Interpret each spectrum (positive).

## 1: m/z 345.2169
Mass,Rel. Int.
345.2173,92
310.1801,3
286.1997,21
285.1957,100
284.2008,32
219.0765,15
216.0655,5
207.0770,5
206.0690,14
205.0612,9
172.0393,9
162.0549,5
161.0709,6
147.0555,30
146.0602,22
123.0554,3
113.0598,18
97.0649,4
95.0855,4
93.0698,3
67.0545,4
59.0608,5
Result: Likely formula C20H28N2O3 ([M+H]+, ion C20H29N2O3+). Eluted at 4.4 min.
Annotated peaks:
  345.2173: precursor
  285.1957: C18H25N2O+ loss of C2H4O2
  284.2008: C19H26NO+ loss of CH3NO2
  219.0765: C11H11N2O3+
  216.0655: C12H10NO3+
  207.0770: C10H11N2O3+
  206.0690: C10H10N2O3+•
  205.0612: C10H9N2O3+
  172.0393: C10H6NO2+
  162.0549: C9H8NO2+
  161.0709: C9H9N2O+
  147.0555: C8H7N2O+
  146.0602: C9H8NO+
  113.0598: C6H9O2+
  59.0608: C2H7N2+

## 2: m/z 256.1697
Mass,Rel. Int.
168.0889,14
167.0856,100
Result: The ion is C17H22NO+. Likely class: Benzene and substituted derivatives. Eluted at 4.4 min.
Annotated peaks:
  167.0856: C13H11+ loss of C4H11NO

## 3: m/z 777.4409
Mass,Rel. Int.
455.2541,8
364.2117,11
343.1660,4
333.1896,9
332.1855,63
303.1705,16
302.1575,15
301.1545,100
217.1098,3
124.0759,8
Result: Unassigned. Eluted at 4.4 min.

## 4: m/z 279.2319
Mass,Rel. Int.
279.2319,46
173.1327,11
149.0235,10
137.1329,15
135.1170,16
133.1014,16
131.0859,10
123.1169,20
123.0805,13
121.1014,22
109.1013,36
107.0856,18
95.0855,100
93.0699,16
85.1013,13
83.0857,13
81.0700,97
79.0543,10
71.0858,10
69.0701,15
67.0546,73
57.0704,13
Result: The ion is C18H31O2+. Likely class: Fatty Acyls. Eluted at 4.5 min.
Annotated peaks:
  279.2319: precursor
  137.1329: C10H17+
  135.1170: C10H15+
  133.1014: C10H13+
  131.0859: C10H11+
  123.1169: C9H15+
  123.0805: C8H11O+
  121.1014: C9H13+
  109.1013: C8H13+
  107.0856: C8H11+
  95.0855: C7H11+
  93.0699: C7H9+
  85.1013: C6H13+
  83.0857: C6H11+
  81.0700: C6H9+
  79.0543: C6H7+
  71.0858: C5H11+
  69.0701: C5H9+
  67.0546: C5H7+
  57.0704: C4H9+

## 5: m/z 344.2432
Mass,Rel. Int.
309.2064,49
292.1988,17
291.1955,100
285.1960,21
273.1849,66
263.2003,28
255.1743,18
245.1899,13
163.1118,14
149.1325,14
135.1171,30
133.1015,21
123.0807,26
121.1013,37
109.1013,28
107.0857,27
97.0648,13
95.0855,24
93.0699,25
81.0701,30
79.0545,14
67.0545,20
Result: Likely formula C18H30O5 ([M+NH4]+, ion C18H34NO5+). Eluted at 4.5 min.
Annotated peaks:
  309.2064: C18H29O4+ loss of H2O + NH3
  291.1955: C18H27O3+ loss of 2 H2O + NH3
  273.1849: C18H25O2+ loss of H9NO3
  263.2003: C17H27O2+ loss of CH7NO3
  255.1743: C18H23O+ loss of H11NO4
  245.1899: C17H25O+ loss of CH9NO4
  163.1118: C11H15O+
  149.1325: C11H17+
  135.1171: C10H15+
  133.1015: C10H13+
  123.0807: C8H11O+
  121.1013: C9H13+
  109.1013: C8H13+
  107.0857: C8H11+
  97.0648: C6H9O+
  95.0855: C7H11+
  93.0699: C7H9+
  81.0701: C6H9+
  79.0545: C6H7+
  67.0545: C5H7+

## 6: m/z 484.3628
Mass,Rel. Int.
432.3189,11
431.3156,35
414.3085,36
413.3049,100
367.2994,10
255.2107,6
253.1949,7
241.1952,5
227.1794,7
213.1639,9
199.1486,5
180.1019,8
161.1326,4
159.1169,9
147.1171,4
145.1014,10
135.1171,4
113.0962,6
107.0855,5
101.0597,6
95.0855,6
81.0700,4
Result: Likely formula C27H46O6 ([M+NH4]+, ion C27H50NO6+). Likely class: Steroids and steroid derivatives. Eluted at 4.5 min.
Annotated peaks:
  431.3156: C27H43O4+ loss of 2 H2O + NH3
  413.3049: C27H41O3+ loss of H9NO3
  367.2994: C26H39O+
  255.2107: C19H27+
  253.1949: C19H25+
  241.1952: C18H25+
  227.1794: C17H23+
  213.1639: C16H21+
  199.1486: C15H19+
  180.1019: C10H14NO2+
  161.1326: C12H17+
  159.1169: C12H15+
  147.1171: C11H15+
  145.1014: C11H13+
  135.1171: C10H15+
  113.0962: C7H13O+
  107.0855: C8H11+
  101.0597: C5H9O2+
  95.0855: C7H11+
  81.0700: C6H9+
Ranked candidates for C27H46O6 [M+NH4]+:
  CC(CCC(O)C(C)C(=O)O)C1CCC2C3C(O)CC4CC(O)CCC4(C)C3CC(O)C12C, p=13%
  CC(CCCC(C)(O)C(=O)O)C1CCC2C3C(O)CC4CC(O)CCC4(C)C3CC(O)C12C, p=11%
  CC(CCC(O)C(C)C(=O)O)C1C(O)CC2C3C(O)CC4CC(O)CCC4(C)C3CCC21C, p=3%
  not listed, p=73%

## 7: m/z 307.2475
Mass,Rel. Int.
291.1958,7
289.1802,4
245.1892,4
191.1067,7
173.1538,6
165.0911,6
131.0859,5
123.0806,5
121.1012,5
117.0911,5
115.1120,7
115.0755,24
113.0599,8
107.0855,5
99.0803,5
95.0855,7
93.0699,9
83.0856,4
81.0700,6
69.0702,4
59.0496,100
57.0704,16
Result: Likely formula C16H34O5 ([M+H]+, ion C16H35O5+). Likely class: Organooxygen compounds. Eluted at 4.5 min.
Annotated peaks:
  173.1538: C10H21O2+
  131.0859: C10H11+
  123.0806: C8H11O+
  121.1012: C9H13+
  117.0911: C6H13O2+
  115.1120: C7H15O+
  115.0755: C6H11O2+
  113.0599: C6H9O2+
  107.0855: C8H11+
  99.0803: C6H11O+
  95.0855: C7H11+
  93.0699: C7H9+
  81.0700: C6H9+
  69.0702: C5H9+
  59.0496: C3H7O+
  57.0704: C4H9+
Ranked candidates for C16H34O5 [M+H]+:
  3-[3-[3-(3-butoxypropoxy)propoxy]propoxy]propan-1-ol, CCCCOCCCOCCCOCCCOCCCO, p=22%
  CCCCOCC(C)OCC(C)OCC(C)OCC(C)O, p=14%
  not listed, p=64%

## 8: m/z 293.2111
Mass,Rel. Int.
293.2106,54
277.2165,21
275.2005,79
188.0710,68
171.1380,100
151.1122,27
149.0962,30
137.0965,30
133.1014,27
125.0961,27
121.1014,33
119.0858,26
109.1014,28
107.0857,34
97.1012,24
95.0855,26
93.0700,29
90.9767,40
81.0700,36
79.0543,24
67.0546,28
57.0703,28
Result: The ion is C18H29O3+. Eluted at 4.5 min.
Annotated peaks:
  293.2106: precursor
  275.2005: C18H27O2+ loss of H2O
  171.1380: C10H19O2+
  151.1122: C10H15O+
  149.0962: C10H13O+
  137.0965: C9H13O+
  133.1014: C10H13+
  125.0961: C8H13O+
  121.1014: C9H13+
  119.0858: C9H11+
  109.1014: C8H13+
  107.0857: C8H11+
  97.1012: C7H13+
  95.0855: C7H11+
  93.0700: C7H9+
  81.0700: C6H9+
  79.0543: C6H7+
  67.0546: C5H7+
  57.0703: C4H9+

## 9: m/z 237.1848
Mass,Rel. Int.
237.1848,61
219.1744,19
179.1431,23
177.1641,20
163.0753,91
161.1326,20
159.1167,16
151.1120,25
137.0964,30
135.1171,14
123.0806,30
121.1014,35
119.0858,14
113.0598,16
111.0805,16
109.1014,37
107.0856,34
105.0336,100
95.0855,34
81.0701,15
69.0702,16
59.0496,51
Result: The ion is C15H25O2+. Eluted at 4.5 min.
Annotated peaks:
  237.1848: precursor
  219.1744: C15H23O+ loss of H2O
  179.1431: C12H19O+ loss of C3H6O
  177.1641: C13H21+ loss of C2H4O2
  161.1326: C12H17+ loss of C3H8O2
  159.1167: C12H15+ loss of C3H10O2
  151.1120: C10H15O+ loss of C5H10O
  137.0964: C9H13O+
  135.1171: C10H15+
  123.0806: C8H11O+
  121.1014: C9H13+
  119.0858: C9H11+
  113.0598: C6H9O2+
  111.0805: C7H11O+
  109.1014: C8H13+
  107.0856: C8H11+
  105.0336: C7H5O+
  95.0855: C7H11+
  81.0701: C6H9+
  69.0702: C5H9+
  59.0496: C3H7O+

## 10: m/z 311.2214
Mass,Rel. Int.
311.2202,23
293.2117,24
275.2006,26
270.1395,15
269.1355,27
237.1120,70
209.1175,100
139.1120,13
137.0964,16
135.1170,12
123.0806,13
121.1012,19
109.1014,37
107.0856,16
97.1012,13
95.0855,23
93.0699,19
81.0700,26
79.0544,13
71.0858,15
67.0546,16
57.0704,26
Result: The ion is C18H31O4+. Eluted at 4.5 min.
Annotated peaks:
  311.2202: precursor
  293.2117: C18H29O3+ loss of H2O
  275.2006: C18H27O2+ loss of 2 H2O
  209.1175: C12H17O3+
  139.1120: C9H15O+
  137.0964: C9H13O+
  135.1170: C10H15+
  123.0806: C8H11O+
  121.1012: C9H13+
  109.1014: C8H13+
  107.0856: C8H11+
  97.1012: C7H13+
  95.0855: C7H11+
  93.0699: C7H9+
  81.0700: C6H9+
  79.0544: C6H7+
  71.0858: C5H11+
  67.0546: C5H7+
  57.0704: C4H9+

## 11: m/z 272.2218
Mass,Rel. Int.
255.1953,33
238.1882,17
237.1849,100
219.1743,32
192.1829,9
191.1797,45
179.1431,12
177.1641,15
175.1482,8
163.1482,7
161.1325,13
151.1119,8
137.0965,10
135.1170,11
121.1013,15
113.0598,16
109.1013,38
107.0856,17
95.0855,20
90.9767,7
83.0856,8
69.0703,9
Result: Likely formula C15H26O3 ([M+NH4]+, ion C15H30NO3+). Eluted at 4.5 min.
Annotated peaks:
  255.1953: C15H27O3+ loss of NH3
  237.1849: C15H25O2+ loss of H2O + NH3
  219.1743: C15H23O+ loss of 2 H2O + NH3
  191.1797: C14H23+ loss of CH7NO3
  179.1431: C12H19O+ loss of C3H11NO2
  177.1641: C13H21+ loss of C2H9NO3
  175.1482: C13H19+ loss of C2H11NO3
  163.1482: C12H19+
  161.1325: C12H17+
  137.0965: C9H13O+
  135.1170: C10H15+
  121.1013: C9H13+
  113.0598: C6H9O2+
  109.1013: C8H13+
  107.0856: C8H11+
  95.0855: C7H11+
  83.0856: C6H11+
  69.0703: C5H9+

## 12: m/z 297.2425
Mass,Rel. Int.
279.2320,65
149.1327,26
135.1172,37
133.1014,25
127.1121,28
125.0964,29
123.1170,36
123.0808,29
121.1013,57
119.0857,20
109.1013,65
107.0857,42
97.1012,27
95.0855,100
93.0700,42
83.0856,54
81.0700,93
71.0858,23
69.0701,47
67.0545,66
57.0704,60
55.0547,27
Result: The ion is C18H33O3+. Eluted at 4.6 min.
Annotated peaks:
  279.2320: C18H31O2+ loss of H2O
  149.1327: C11H17+
  135.1172: C10H15+
  133.1014: C10H13+
  127.1121: C8H15O+
  125.0964: C8H13O+
  123.1170: C9H15+
  123.0808: C8H11O+
  121.1013: C9H13+
  119.0857: C9H11+
  109.1013: C8H13+
  107.0857: C8H11+
  97.1012: C7H13+
  95.0855: C7H11+
  93.0700: C7H9+
  83.0856: C6H11+
  81.0700: C6H9+
  71.0858: C5H11+
  69.0701: C5H9+
  67.0545: C5H7+
  57.0704: C4H9+
  55.0547: C4H7+

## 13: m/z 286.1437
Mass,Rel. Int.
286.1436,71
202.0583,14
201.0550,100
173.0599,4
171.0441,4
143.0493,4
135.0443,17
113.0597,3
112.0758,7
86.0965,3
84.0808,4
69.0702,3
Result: [M+H]+, C17H19NO3, O=C(C=CC=Cc1ccc2c(c1)OCO2)N1CCCCC1, Piperine [level 2]. (Alkaloids and derivatives). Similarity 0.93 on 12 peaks. Eluted at 4.6 min.
Annotated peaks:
  286.1436: precursor
  201.0550: C12H9O3+ from *C(=O)C=CC=Cc1ccc2c(c1)OCO2
  173.0599: C11H9O2+ from *C=CC=Cc1ccc2c(c1)OCO2
  171.0441: C11H7O2+
  143.0493: C10H7O+
  135.0443: C8H7O2+
  112.0758: C6H10NO+ from *C(=O)N1CCCCC1
  86.0965: C5H12N+ from *N1CCCCC1
  84.0808: C5H10N+ tetrahydropyridinium (piperidine type)
  69.0702: C5H9+

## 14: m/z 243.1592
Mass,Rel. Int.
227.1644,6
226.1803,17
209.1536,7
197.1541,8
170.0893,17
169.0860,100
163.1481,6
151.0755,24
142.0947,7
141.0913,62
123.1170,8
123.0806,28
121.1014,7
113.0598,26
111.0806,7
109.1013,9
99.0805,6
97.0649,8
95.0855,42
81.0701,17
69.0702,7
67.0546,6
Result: Likely formula C13H22O4 ([M+H]+, ion C13H23O4+). Eluted at 4.6 min.
Annotated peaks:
  197.1541: C12H21O2+ loss of CH2O2
  169.0860: C9H13O3+ loss of C4H10O
  163.1481: C12H19+ loss of CH4O4
  141.0913: C8H13O2+
  123.1170: C9H15+
  123.0806: C8H11O+
  121.1014: C9H13+
  113.0598: C6H9O2+
  111.0806: C7H11O+
  109.1013: C8H13+
  99.0805: C6H11O+
  97.0649: C6H9O+
  95.0855: C7H11+
  81.0701: C6H9+
  69.0702: C5H9+
  67.0546: C5H7+

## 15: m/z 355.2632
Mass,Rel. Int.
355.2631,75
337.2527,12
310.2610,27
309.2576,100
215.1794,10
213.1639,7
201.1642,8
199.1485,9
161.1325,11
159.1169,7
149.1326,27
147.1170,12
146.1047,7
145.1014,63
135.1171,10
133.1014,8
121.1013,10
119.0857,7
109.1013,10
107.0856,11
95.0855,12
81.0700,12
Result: The ion is C24H35O2+. Likely class: Steroids and steroid derivatives. Eluted at 4.7 min.
Annotated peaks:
  355.2631: precursor
  337.2527: C24H33O+ loss of H2O
  309.2576: C23H33+ loss of CH2O2
  215.1794: C16H23+
  213.1639: C16H21+
  201.1642: C15H21+
  199.1485: C15H19+
  161.1325: C12H17+
  159.1169: C12H15+
  149.1326: C11H17+
  147.1170: C11H15+
  145.1014: C11H13+
  135.1171: C10H15+
  133.1014: C10H13+
  121.1013: C9H13+
  119.0857: C9H11+
  109.1013: C8H13+
  107.0856: C8H11+
  95.0855: C7H11+
  81.0700: C6H9+

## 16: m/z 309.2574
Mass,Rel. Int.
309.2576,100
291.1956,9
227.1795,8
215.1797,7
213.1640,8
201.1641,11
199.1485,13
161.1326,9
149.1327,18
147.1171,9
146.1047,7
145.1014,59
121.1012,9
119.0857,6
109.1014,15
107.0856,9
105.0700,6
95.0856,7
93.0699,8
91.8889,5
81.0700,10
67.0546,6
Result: The ion is C23H33+. Possibly formed in the source. Eluted at 4.7 min.
Annotated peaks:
  309.2576: precursor
  227.1795: C17H23+ loss of C6H10
  215.1797: C16H23+ loss of C7H10
  213.1640: C16H21+ loss of C7H12
  201.1641: C15H21+
  199.1485: C15H19+
  161.1326: C12H17+
  149.1327: C11H17+
  147.1171: C11H15+
  145.1014: C11H13+
  121.1012: C9H13+
  119.0857: C9H11+
  109.1014: C8H13+
  107.0856: C8H11+
  105.0700: C8H9+
  95.0856: C7H11+
  93.0699: C7H9+
  81.0700: C6H9+
  67.0546: C5H7+

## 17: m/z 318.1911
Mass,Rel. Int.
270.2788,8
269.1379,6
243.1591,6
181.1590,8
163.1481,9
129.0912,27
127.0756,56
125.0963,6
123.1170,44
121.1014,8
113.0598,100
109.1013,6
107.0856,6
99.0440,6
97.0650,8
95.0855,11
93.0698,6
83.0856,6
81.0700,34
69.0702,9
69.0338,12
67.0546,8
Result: Likely formula C15H24O6 ([M+NH4]+, ion C15H28NO6+). Eluted at 4.7 min.
Annotated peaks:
  269.1379: C14H21O5+ loss of CH7NO
  243.1591: C13H23O4+ loss of C2H5NO2
  181.1590: C12H21O+
  163.1481: C12H19+
  129.0912: C7H13O2+
  127.0756: C7H11O2+
  125.0963: C8H13O+
  123.1170: C9H15+
  121.1014: C9H13+
  113.0598: C6H9O2+
  109.1013: C8H13+
  107.0856: C8H11+
  99.0440: C5H7O2+
  97.0650: C6H9O+
  95.0855: C7H11+
  93.0698: C7H9+
  83.0856: C6H11+
  81.0700: C6H9+
  69.0702: C5H9+
  69.0338: C4H5O+
  67.0546: C5H7+

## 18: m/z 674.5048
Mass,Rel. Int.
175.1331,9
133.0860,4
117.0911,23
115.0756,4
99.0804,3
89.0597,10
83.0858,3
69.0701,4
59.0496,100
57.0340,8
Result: [M+NH4]+ of C33H68O12: PPG (11), CC(O)COC(C)COC(C)COC(C)COC(C)COC(C)COC(C)COC(C)COC(C)COC(C)COC(C)CO. Likely class: Organooxygen compounds. Eluted at 4.7 min.
Annotated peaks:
  175.1331: C9H19O3+
  117.0911: C6H13O2+
  115.0756: C6H11O2+
  89.0597: C4H9O2+ from *COC(C)CO
  59.0496: C3H7O+
  57.0340: C3H5O+
Ranked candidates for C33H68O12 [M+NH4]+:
  PPG (11), CC(O)COC(C)COC(C)COC(C)COC(C)COC(C)COC(C)COC(C)COC(C)COC(C)COC(C)CO, p=91%
  not listed, p=9%

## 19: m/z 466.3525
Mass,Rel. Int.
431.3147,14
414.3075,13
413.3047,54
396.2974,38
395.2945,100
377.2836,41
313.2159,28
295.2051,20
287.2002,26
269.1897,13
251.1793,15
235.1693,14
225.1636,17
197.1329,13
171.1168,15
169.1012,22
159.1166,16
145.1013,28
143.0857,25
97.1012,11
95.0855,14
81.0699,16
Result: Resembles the [M+NH4]+ spectrum of trihydroxycholestanoic acid (CC(CCCC(C)C1CCC2C3C(O)CC4CC(O)CCC4(C)C3CC(O)C12C)C(=O)O, m/z 468.3684); the precursor differs by -H2. Ion C27H48NO5+, neutral C27H44O5. The scaffold is a hypothesis. Eluted at 4.7 min.
Annotated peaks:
  413.3047: C27H41O3+ loss of 2 H2O + NH3
  395.2945: C27H39O2+ loss of H9NO3
  377.2836: C27H37O+ loss of H11NO4
  251.1793: C19H23+
  235.1693: C15H23O2+
  225.1636: C17H21+
  197.1329: C15H17+
  171.1168: C13H15+
  169.1012: C13H13+
  159.1166: C12H15+
  145.1013: C11H13+
  143.0857: C11H11+
  97.1012: C7H13+
  95.0855: C7H11+
  81.0699: C6H9+

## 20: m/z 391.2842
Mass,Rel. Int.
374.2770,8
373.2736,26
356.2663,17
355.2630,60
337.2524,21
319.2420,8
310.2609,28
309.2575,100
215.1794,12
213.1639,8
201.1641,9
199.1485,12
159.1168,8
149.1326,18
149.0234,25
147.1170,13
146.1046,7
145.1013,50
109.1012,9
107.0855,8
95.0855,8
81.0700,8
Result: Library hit: 12-Ketolithocholic acid; C24H38O4; [M+H]+; CC(CCC(=O)O)C1CCC2C3CCC4CC(O)CCC4(C)C3CC(=O)C12C. Compound class: Steroids and steroid derivatives. Eluted at 4.7 min.
Annotated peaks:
  373.2736: C24H37O3+ loss of H2O
  355.2630: C24H35O2+ loss of 2 H2O
  337.2524: C24H33O+ loss of 3 H2O
  319.2420: C24H31+ loss of H8O4
  309.2575: C23H33+ loss of CH6O4
  215.1794: C16H23+
  213.1639: C16H21+
  201.1641: C15H21+
  199.1485: C15H19+
  159.1168: C12H15+
  149.1326: C11H17+
  147.1170: C11H15+
  145.1013: C11H13+
  109.1012: C8H13+
  107.0855: C8H11+
  95.0855: C7H11+
  81.0700: C6H9+

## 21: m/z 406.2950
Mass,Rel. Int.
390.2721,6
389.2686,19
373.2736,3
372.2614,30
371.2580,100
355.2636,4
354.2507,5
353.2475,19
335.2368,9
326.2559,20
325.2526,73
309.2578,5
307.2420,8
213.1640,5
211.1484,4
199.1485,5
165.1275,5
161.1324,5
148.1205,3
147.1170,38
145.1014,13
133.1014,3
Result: The ion is C24H40NO4+. Likely class: Steroids and steroid derivatives. Eluted at 4.8 min.
Annotated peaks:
  389.2686: C24H37O4+ loss of NH3
  371.2580: C24H35O3+ loss of H2O + NH3
  353.2475: C24H33O2+ loss of 2 H2O + NH3
  335.2368: C24H31O+ loss of H9NO3
  325.2526: C23H33O+ loss of CH7NO3
  309.2578: C23H33+ loss of CH7NO4
  307.2420: C23H31+ loss of CH9NO4
  213.1640: C16H21+
  199.1485: C15H19+
  165.1275: C11H17O+
  161.1324: C12H17+
  147.1170: C11H15+
  145.1014: C11H13+

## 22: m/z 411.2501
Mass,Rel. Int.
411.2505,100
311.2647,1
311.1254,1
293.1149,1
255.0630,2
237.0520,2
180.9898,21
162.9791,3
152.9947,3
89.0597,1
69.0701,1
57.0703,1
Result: Likely formula C24H36O4 ([M+Na]+, ion C24H36NaO4+). Likely class: Steroids and steroid derivatives. This ion alone may not settle the call. Eluted at 4.8 min.
Annotated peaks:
  411.2505: precursor
  255.0630: C13H12NaO4+
  69.0701: C5H9+
  57.0703: C4H9+

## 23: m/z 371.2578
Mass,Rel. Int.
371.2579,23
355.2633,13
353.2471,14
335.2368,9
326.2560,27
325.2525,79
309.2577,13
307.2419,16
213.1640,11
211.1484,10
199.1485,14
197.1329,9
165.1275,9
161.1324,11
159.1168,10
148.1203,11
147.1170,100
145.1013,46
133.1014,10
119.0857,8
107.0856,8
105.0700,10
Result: The ion is C24H35O3+. Likely class: Steroids and steroid derivatives. Eluted at 4.8 min.
Annotated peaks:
  371.2579: precursor
  353.2471: C24H33O2+ loss of H2O
  335.2368: C24H31O+ loss of 2 H2O
  325.2525: C23H33O+ loss of CH2O2
  309.2577: C23H33+ loss of CH2O3
  307.2419: C23H31+ loss of CH2O2 + H2O
  213.1640: C16H21+
  211.1484: C16H19+
  199.1485: C15H19+
  197.1329: C15H17+
  165.1275: C11H17O+
  161.1324: C12H17+
  159.1168: C12H15+
  147.1170: C11H15+
  145.1013: C11H13+
  133.1014: C10H13+
  119.0857: C9H11+
  107.0856: C8H11+
  105.0700: C8H9+

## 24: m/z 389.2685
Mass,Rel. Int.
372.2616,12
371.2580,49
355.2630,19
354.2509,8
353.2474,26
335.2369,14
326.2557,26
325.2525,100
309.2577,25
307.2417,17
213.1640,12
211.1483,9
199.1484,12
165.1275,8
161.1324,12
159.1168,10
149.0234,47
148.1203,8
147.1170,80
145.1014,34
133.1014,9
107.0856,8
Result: The ion is C24H37O4+. Likely class: Steroids and steroid derivatives. Eluted at 4.8 min.
Annotated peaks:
  371.2580: C24H35O3+ loss of H2O
  353.2474: C24H33O2+ loss of 2 H2O
  335.2369: C24H31O+ loss of 3 H2O
  325.2525: C23H33O+ loss of CH2O2 + H2O
  309.2577: C23H33+ loss of CH4O4
  307.2417: C23H31+ loss of CH6O4
  213.1640: C16H21+
  211.1483: C16H19+
  199.1484: C15H19+
  165.1275: C11H17O+
  161.1324: C12H17+
  159.1168: C12H15+
  149.0234: C8H5O3+
  147.1170: C11H15+
  145.1014: C11H13+
  133.1014: C10H13+
  107.0856: C8H11+

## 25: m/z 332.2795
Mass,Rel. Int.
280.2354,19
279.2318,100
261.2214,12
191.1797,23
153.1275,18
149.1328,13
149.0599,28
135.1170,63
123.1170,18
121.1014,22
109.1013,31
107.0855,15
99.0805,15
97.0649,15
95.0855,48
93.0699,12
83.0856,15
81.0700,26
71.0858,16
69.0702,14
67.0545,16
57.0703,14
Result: Likely formula C18H34O4 ([M+NH4]+, ion C18H38NO4+). Eluted at 4.8 min.
Annotated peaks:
  279.2318: C18H31O2+ loss of 2 H2O + NH3
  261.2214: C18H29O+ loss of H9NO3
  153.1275: C10H17O+
  149.1328: C11H17+
  135.1170: C10H15+
  123.1170: C9H15+
  121.1014: C9H13+
  109.1013: C8H13+
  107.0855: C8H11+
  99.0805: C6H11O+
  97.0649: C6H9O+
  95.0855: C7H11+
  93.0699: C7H9+
  83.0856: C6H11+
  81.0700: C6H9+
  71.0858: C5H11+
  69.0702: C5H9+
  67.0545: C5H7+
  57.0703: C4H9+
